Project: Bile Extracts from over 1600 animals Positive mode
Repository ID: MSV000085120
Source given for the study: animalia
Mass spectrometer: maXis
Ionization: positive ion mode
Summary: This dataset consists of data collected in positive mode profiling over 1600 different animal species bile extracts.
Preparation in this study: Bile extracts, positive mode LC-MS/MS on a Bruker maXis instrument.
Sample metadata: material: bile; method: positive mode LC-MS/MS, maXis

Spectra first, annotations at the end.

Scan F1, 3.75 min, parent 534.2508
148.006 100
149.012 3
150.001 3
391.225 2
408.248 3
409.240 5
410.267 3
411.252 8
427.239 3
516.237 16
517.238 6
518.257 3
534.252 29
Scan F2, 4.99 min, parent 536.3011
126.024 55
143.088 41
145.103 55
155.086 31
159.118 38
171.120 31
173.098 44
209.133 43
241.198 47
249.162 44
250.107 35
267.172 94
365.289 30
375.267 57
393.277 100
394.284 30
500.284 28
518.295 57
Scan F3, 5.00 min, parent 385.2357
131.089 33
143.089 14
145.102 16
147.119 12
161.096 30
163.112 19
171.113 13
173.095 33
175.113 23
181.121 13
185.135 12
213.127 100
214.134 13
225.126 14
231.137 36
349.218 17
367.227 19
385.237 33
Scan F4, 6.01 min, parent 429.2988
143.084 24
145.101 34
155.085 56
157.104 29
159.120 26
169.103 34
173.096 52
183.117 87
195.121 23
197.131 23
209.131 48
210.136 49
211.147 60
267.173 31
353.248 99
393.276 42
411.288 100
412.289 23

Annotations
F1 (534.2508): C26H41NNaO7S+; most likely C26H41NO7S as [M+Na]+. No structure assigned. Likely class: Steroids and steroid derivatives. (p = 0.92).
Peaks:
  148.006: C4H6NO3S+
  516.237: C26H39NNaO6S+ (loss of H2O)
  534.252: C26H41NNaO7S+ (precursor)
F2 (536.3011): Composition C29H46NO6S+; not identified further. Likely class: Steroids and steroid derivatives. (p = 0.95).
Peaks:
  143.088: C8H15S+
  145.103: C8H17S+
  155.086: C12H11+
  159.118: C12H15+
  171.120: C10H19S+
  173.098: C9H17OS+
  209.133: C16H17+
  241.198: C15H29S+
  249.162: C19H21+
  250.107: C13H16NO4+
  267.172: C19H23O+
  375.267: C27H35O+
  393.277: C27H37O2+
  500.284: C29H42NO4S+ (loss of 2 H2O)
  518.295: C29H44NO5S+ (loss of H2O)
F3 (385.2357): Composition C24H33O4+; not identified further. (p = 1.00).
Peaks:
  145.102: C11H13+
  161.096: C11H13O+
  163.112: C11H15O+
  173.095: C12H13O+
  181.121: C11H17O2+
  213.127: C15H17O+
  225.126: C16H17O+
  231.137: C15H19O2+
  349.218: C24H29O2+ (loss of 2 H2O)
  367.227: C24H31O3+ (loss of H2O)
  385.237: C24H33O4+ (precursor)
F4 (429.2988): Composition C27H41O4+; not identified further. Likely class: Steroids and steroid derivatives.
Peaks:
  143.084: C11H11+
  145.101: C11H13+
  155.085: C12H11+
  173.096: C12H13O+
  183.117: C14H15+
  197.131: C15H17+
  209.131: C16H17+
  211.147: C16H19+
  267.173: C19H23O+
  353.248: C24H33O2+ (loss of C3H8O2)
  393.276: C27H37O2+ (loss of 2 H2O)
  411.288: C27H39O3+ (loss of H2O)
